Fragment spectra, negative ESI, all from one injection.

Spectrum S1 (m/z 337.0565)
mz:57.0345 ab:11 "C3H5O-"; mz:72.9931 ab:5 "C2HO3-"; mz:85.0296 ab:100 "C4H5O2-"; mz:117.0348 ab:8 "C8H5O-"; mz:119.0505 ab:9 "C8H7O-"; mz:129.0196 ab:6 "C5H5O4-"; mz:145.0297 ab:38 "C9H5O2-"; mz:147.0301 ab:55 "C5H7O5-"; mz:163.0402 ab:11 "C9H7O3-"; mz:293.0664 ab:9 "C14H13O7- (loss of CO2)"
Call: Likely formula C15H14O9 ([M-H]-, ion C15H13O9-). Energy setting: 27.5.
Structure candidates for C15H14O9 [M-H]-, most likely first: O=C(C=Cc1ccc(O)cc1)OC(C(=O)O)C1OC(=O)C(O)C1O (in silico): 0.07; O=C(O)CC(C(=O)O)C(OC(=O)C=Cc1ccc(O)cc1)C(=O)O: 0.04; O=C(O)CC(CC(=O)O)(OC(=O)C=Cc1ccc(O)cc1)C(=O)O (in silico): 0.04; other: 0.85

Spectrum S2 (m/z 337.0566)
mz:57.0345 ab:11 "C3H5O-"; mz:59.0138 ab:4 "C2H3O2-"; mz:85.0296 ab:100 "C4H5O2-"; mz:117.0349 ab:7 "C8H5O-"; mz:119.0503 ab:6 "C8H7O-"; mz:145.0297 ab:30 "C9H5O2-"; mz:147.0301 ab:19 "C5H7O5-"; mz:163.0405 ab:6 "C9H7O3-"; mz:191.0199 ab:88 "C6H7O7-"; mz:192.0231 ab:5
Call: Composition C15H13O9-; not identified further. Energy setting: 27.5.

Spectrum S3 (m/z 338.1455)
mz:59.0138 ab:2; mz:128.0357 ab:4; mz:142.0512 ab:4; mz:144.0669 ab:100 "C6H10NO3-"; mz:145.0705 ab:3; mz:149.0453 ab:3
Call: Formula only (level 4): ion C13H24NO9-; adduct uncertain. Energy setting: 27.5.

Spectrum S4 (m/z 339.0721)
mz:59.0138 ab:28 "C2H3O2-"; mz:96.9602 ab:2; mz:103.0038 ab:23 "C3H3O4-"; mz:121.0297 ab:100 "C7H5O2-"; mz:122.0331 ab:4; mz:253.0714 ab:7 "C12H13O6- (loss of C3H2O3)"
Call: Formula C15H16O9 ([M-H]-), rings plus double bonds: 8. No structure assigned. Energy setting: 27.5.

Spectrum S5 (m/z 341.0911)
mz:59.0138 ab:2 "C2H3O2-"; mz:71.0139 ab:1; mz:85.0296 ab:1; mz:96.9602 ab:51 "HO4S-"; mz:101.0245 ab:1; mz:134.0376 ab:2; mz:138.9707 ab:2; mz:193.0506 ab:3 "C10H9O4-"; mz:241.0022 ab:3 "C6H9O8S-"; mz:341.0911 ab:100 "C12H21O9S- (precursor)"
Call: Likely formula C12H22O9S ([M-H]-, ion C12H21O9S-). Energy setting: 27.5.

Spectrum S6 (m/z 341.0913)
mz:59.0138 ab:5 "C2H3O2-"; mz:71.0138 ab:4 "C3H3O2-"; mz:79.9574 ab:3; mz:85.0297 ab:2; mz:89.0244 ab:2; mz:95.9526 ab:2; mz:96.9602 ab:84 "HO4S-"; mz:101.0248 ab:2; mz:241.0029 ab:3; mz:341.0912 ab:100 "C12H21O9S- (precursor)"
Call: Likely formula C12H22O9S ([M-H]-, ion C12H21O9S-). Energy setting: 27.5.

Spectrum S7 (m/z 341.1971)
mz:59.0138 ab:47 "C2H3O2-"; mz:71.0503 ab:28 "C4H7O-"; mz:81.0346 ab:31 "C5H5O-"; mz:83.0502 ab:21 "C5H7O-"; mz:96.9602 ab:31; mz:99.0453 ab:38 "C5H7O2-"; mz:171.1028 ab:37 "C9H15O3-"; mz:235.1338 ab:38 "C14H19O3-"; mz:253.1444 ab:100 "C14H21O4- (loss of C4H8O2)"; mz:287.1651 ab:25 "C18H23O3- (loss of 3 H2O)"
Call: Likely formula C18H30O6 ([M-H]-, ion C18H29O6-). Energy setting: 27.5.

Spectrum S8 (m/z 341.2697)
mz:59.0136 ab:1; mz:279.2691 ab:65 "C19H35O- (loss of CH2O3)"; mz:280.2728 ab:7; mz:297.2785 ab:2; mz:323.2589 ab:20 "C20H35O3- (loss of H2O)"; mz:324.2626 ab:2; mz:341.2697 ab:100 "C20H37O4- (precursor)"
Call: Likely formula C20H38O4 ([M-H]-, ion C20H37O4-). Class: Fatty Acyls. Energy setting: 27.5.
Structure candidates for C20H38O4 [M-H]-, most likely first: Eicosanedioic acid, O=C(O)CCCCCCCCCCCCCCCCCCC(=O)O: 0.29; 2,6,10,14-tetramethylhexadecanedioic acid, CC(CCCC(C)CCCC(C)C(=O)O)CCCC(C)CC(=O)O: 0.08; other: 0.63

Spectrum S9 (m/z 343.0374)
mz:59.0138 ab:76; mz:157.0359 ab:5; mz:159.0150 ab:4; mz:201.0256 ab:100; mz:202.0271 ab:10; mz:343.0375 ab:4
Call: No confident match or formula. Energy setting: 27.5.

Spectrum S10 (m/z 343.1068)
mz:59.0139 ab:2; mz:71.0139 ab:2; mz:79.9573 ab:2; mz:96.9602 ab:69 "HO4S-"; mz:101.0244 ab:1; mz:138.9709 ab:2; mz:150.9709 ab:1; mz:241.0026 ab:3 "C6H9O8S-"; mz:343.1068 ab:100 "C12H23O9S- (precursor)"
Call: Likely formula C12H24O9S ([M-H]-, ion C12H23O9S-). Energy setting: 27.5.

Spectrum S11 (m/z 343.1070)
mz:59.0137 ab:2; mz:69.8790 ab:2; mz:79.9575 ab:2; mz:96.9602 ab:60 "HO4S-"; mz:101.0247 ab:2; mz:138.9709 ab:1; mz:150.9707 ab:1; mz:241.0020 ab:3 "C6H9O8S-"; mz:343.1068 ab:100 "C12H23O9S- (precursor)"
Call: Likely formula C12H24O9S ([M-H]-, ion C12H23O9S-). Energy setting: 27.5.

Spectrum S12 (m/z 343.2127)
mz:59.0138 ab:26 "C2H3O2-"; mz:71.0502 ab:3; mz:85.0660 ab:3; mz:96.9602 ab:3; mz:115.0766 ab:11 "C6H11O2-"; mz:157.1235 ab:4; mz:283.1914 ab:20 "C16H27O4- (loss of C2H4O2)"; mz:301.2019 ab:100 "C16H29O5- (loss of C2H2O)"; mz:302.2053 ab:12; mz:343.2124 ab:25 "C18H31O6- (precursor)"
Call: Composition C18H31O6-; not identified further. Energy setting: 27.5.

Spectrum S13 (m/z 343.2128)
mz:59.0138 ab:24 "C2H3O2-"; mz:97.0661 ab:4; mz:157.1236 ab:6 "C9H17O2-"; mz:237.1854 ab:3; mz:283.1915 ab:20 "C16H27O4- (loss of C2H4O2)"; mz:284.1948 ab:2; mz:301.2019 ab:100 "C16H29O5- (loss of C2H2O)"; mz:302.2054 ab:11; mz:343.2126 ab:18 "C18H31O6- (precursor)"
Call: Composition C18H31O6-; not identified further. Energy setting: 27.5.

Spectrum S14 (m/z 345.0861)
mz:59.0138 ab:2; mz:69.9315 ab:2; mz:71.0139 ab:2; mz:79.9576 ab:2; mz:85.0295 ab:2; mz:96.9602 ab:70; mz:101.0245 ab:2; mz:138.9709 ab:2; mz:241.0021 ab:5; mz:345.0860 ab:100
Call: Not annotated. Energy setting: 27.5.

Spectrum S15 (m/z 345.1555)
mz:59.0138 ab:100 "C2H3O2-"; mz:71.0138 ab:31 "C3H3O2-"; mz:85.0296 ab:25 "C4H5O2-"; mz:89.0245 ab:18 "C3H5O3-"; mz:96.9602 ab:35; mz:119.0868 ab:54 "C9H11-"; mz:163.0765 ab:38 "C10H11O2-"; mz:220.0677 ab:23; mz:327.1450 ab:53 "C16H23O7- (loss of H2O)"; mz:345.1551 ab:47 "C16H25O8- (precursor)"
Call: Likely formula C16H26O8 ([M-H]-, ion C16H25O8-). Energy setting: 27.5.

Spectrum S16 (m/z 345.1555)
mz:59.0138 ab:100 "C2H3O2-"; mz:71.0138 ab:31 "C3H3O2-"; mz:85.0296 ab:25 "C4H5O2-"; mz:89.0245 ab:18 "C3H5O3-"; mz:96.9602 ab:35; mz:119.0868 ab:54 "C9H11-"; mz:163.0765 ab:38 "C10H11O2-"; mz:220.0677 ab:23; mz:327.1450 ab:53 "C16H23O7- (loss of H2O)"; mz:345.1551 ab:47 "C16H25O8- (precursor)"
Call: Likely formula C16H26O8 ([M-H]-, ion C16H25O8-). Energy setting: 27.5.

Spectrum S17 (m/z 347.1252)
mz:85.0296 ab:17 "C4H5O2-"; mz:121.0535 ab:22 "C7H7NO-•"; mz:136.0770 ab:36 "C8H10NO-"; mz:164.0717 ab:8 "C9H10NO2-"; mz:180.0668 ab:22 "C9H10NO3-"; mz:216.1391 ab:16 "C14H18NO-"; mz:285.1245 ab:26 "C16H17N2O3- (loss of CH2O3)"; mz:311.1041 ab:11 "C17H15N2O4- (loss of 2 H2O)"; mz:329.1143 ab:32 "C17H17N2O5- (loss of H2O)"; mz:347.1248 ab:100 "C17H19N2O6- (precursor)"
Call: Likely formula C17H20N2O6 ([M-H]-, ion C17H19N2O6-). Energy setting: 27.5.

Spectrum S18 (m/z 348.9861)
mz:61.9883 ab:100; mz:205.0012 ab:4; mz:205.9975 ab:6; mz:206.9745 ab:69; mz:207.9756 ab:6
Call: Unknown. Energy setting: 27.5.

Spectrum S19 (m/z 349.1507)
mz:57.0345 ab:17 "C3H5O-"; mz:59.0138 ab:12 "C2H3O2-"; mz:71.0138 ab:9 "C3H3O2-"; mz:83.0140 ab:11 "C4H3O2-"; mz:85.0296 ab:100 "C4H5O2-"; mz:96.9602 ab:11; mz:111.0090 ab:35 "C5H3O3-"; mz:129.0196 ab:48 "C5H5O4-"; mz:143.1080 ab:13 "C8H15O2-"; mz:205.0355 ab:30 "C7H9O7-"
Call: Likely formula C15H26O9 ([M-H]-, ion C15H25O9-). Energy setting: 27.5.

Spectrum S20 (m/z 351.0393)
mz:79.9577 ab:3; mz:85.0296 ab:2; mz:96.9602 ab:100 "HO4S-"; mz:152.9864 ab:5 "C3H5O5S-"; mz:154.0622 ab:2; mz:180.9812 ab:3; mz:241.0023 ab:27 "C6H9O8S-"; mz:351.0389 ab:68 "C12H15O10S- (precursor)"
Call: Likely formula C12H16O10S ([M-H]-, ion C12H15O10S-). Class: Organooxygen compounds. Energy setting: 27.5.

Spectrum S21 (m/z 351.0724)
mz:72.9931 ab:14 "C2HO3-"; mz:81.0346 ab:15 "C5H5O-"; mz:85.0296 ab:20 "C4H5O2-"; mz:96.9603 ab:12; mz:99.0089 ab:12 "C4H3O3-"; mz:111.0089 ab:20 "C5H3O3-"; mz:119.0503 ab:12 "C8H7O-"; mz:125.0246 ab:54 "C6H5O3-"; mz:163.0403 ab:10 "C9H7O3-"; mz:205.0354 ab:100 "C7H9O7-"
Call: Likely formula C16H16O9 ([M-H]-, ion C16H15O9-). Energy setting: 27.5.

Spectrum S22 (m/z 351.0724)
mz:57.0345 ab:12 "C3H5O-"; mz:59.0138 ab:18 "C2H3O2-"; mz:85.0296 ab:100 "C4H5O2-"; mz:96.9603 ab:17; mz:111.0091 ab:6 "C5H3O3-"; mz:117.0349 ab:9 "C8H5O-"; mz:119.0504 ab:9 "C8H7O-"; mz:145.0297 ab:42 "C9H5O2-"; mz:205.0356 ab:18 "C7H9O7-"; mz:231.0664 ab:8 "C13H11O4-"
Call: Likely formula C16H16O9 ([M-H]-, ion C16H15O9-). Energy setting: 27.5.

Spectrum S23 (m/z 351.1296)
mz:59.0138 ab:14 "C2H3O2-"; mz:71.0138 ab:13 "C3H3O2-"; mz:75.0088 ab:14 "C2H3O3-"; mz:85.0296 ab:40 "C4H5O2-"; mz:99.0089 ab:10 "C4H3O3-"; mz:101.0609 ab:100 "C5H9O2-"; mz:113.0246 ab:18 "C5H5O3-"; mz:119.0504 ab:10 "C8H7O-"; mz:249.0614 ab:16 "C9H13O8-"; mz:351.1296 ab:73 "C14H23O10- (precursor)"
Call: Likely formula C14H24O10 ([M-H]-, ion C14H23O10-). Energy setting: 27.5.

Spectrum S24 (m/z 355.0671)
mz:57.0345 ab:9; mz:59.0138 ab:6 "C2H3O2- acetate or sugar cross-ring ion"; mz:71.0137 ab:5 "C3H3O2-"; mz:85.0296 ab:87 "C4H5O2-"; mz:111.0090 ab:4 "C5H3O3-"; mz:129.0194 ab:8; mz:147.0300 ab:10 "C5H7O5-"; mz:191.0199 ab:38 "C6H7O7- (piece *C(C(=O)O)C(O)C(O)C(O)C(=O)O)"; mz:209.0303 ab:100 "C6H9O8- (piece *OC(C(=O)O)C(O)C(O)C(O)C(=O)O)"; mz:210.0339 ab:4
Call: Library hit: Coumaroyl + C6H9O8; C15H16O10; [M-H]-; O=C(C=Cc1ccc(O)cc1)OC(C(=O)O)C(O)C(O)C(O)C(=O)O. Energy setting: 27.5.

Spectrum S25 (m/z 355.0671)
mz:57.0345 ab:14; mz:59.0137 ab:9 "C2H3O2- acetate or sugar cross-ring ion"; mz:71.0138 ab:12 "C3H3O2-"; mz:85.0296 ab:91 "C4H5O2-"; mz:111.0087 ab:5 "C5H3O3-"; mz:129.0197 ab:7; mz:147.0300 ab:9 "C5H7O5-"; mz:191.0198 ab:36 "C6H7O7- (piece *C(C(=O)O)C(O)C(O)C(O)C(=O)O)"; mz:209.0303 ab:100 "C6H9O8- (piece *OC(C(=O)O)C(O)C(O)C(O)C(=O)O)"; mz:210.0343 ab:6
Call: Coumaroyl + C6H9O8, C15H16O10, [M-H]-, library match (level 2). SMILES O=C(C=Cc1ccc(O)cc1)OC(C(=O)O)C(O)C(O)C(O)C(=O)O. Class: Organic oxygen compounds / Organooxygen compounds. Energy setting: 27.5.

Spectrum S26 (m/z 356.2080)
mz:61.9883 ab:100; mz:85.0295 ab:5 "C4H5O2-"
Call: Composition C18H30NO6-; not identified further. Energy setting: 27.5.

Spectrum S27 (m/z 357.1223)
mz:59.0138 ab:4 "C2H3O2-"; mz:71.0139 ab:2; mz:79.9574 ab:2; mz:85.0297 ab:2; mz:96.9602 ab:71 "HO4S-"; mz:138.9708 ab:2; mz:241.0022 ab:3 "C6H9O8S-"; mz:357.1224 ab:100 "C13H25O9S- (precursor)"
Call: Likely formula C13H26O9S ([M-H]-, ion C13H25O9S-). Energy setting: 27.5.

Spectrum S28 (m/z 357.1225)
mz:59.0139 ab:4 "C2H3O2-"; mz:71.0139 ab:2; mz:73.0295 ab:2; mz:79.9575 ab:3; mz:80.9652 ab:2; mz:85.0295 ab:3 "C4H5O2-"; mz:96.9602 ab:74 "HO4S-"; mz:138.9711 ab:2; mz:241.0025 ab:3 "C6H9O8S-"; mz:357.1223 ab:100 "C13H25O9S- (precursor)"
Call: Likely formula C13H26O9S ([M-H]-, ion C13H25O9S-). Energy setting: 27.5.

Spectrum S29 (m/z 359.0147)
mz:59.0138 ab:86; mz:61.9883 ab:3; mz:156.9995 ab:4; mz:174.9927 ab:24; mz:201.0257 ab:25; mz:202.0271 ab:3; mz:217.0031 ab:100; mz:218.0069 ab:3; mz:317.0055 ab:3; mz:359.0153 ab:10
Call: Not annotated. Energy setting: 27.5.

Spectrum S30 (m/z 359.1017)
mz:59.0137 ab:3 "C2H3O2-"; mz:71.0138 ab:2; mz:79.9574 ab:2; mz:85.0295 ab:3 "C4H5O2-"; mz:96.9602 ab:66 "HO4S-"; mz:101.0246 ab:2; mz:138.9710 ab:2; mz:197.0458 ab:2; mz:241.0024 ab:4 "C6H9O8S-"; mz:359.1015 ab:100 "C12H23O10S- (precursor)"
Call: Likely formula C12H24O10S ([M-H]-, ion C12H23O10S-). Energy setting: 27.5.

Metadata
Study organism: Pithecellobium dulce
MS platform: Q Exactive
Data set: Reference metabolome of Pithecellobium dulce, several tissues, redundant spectra removed
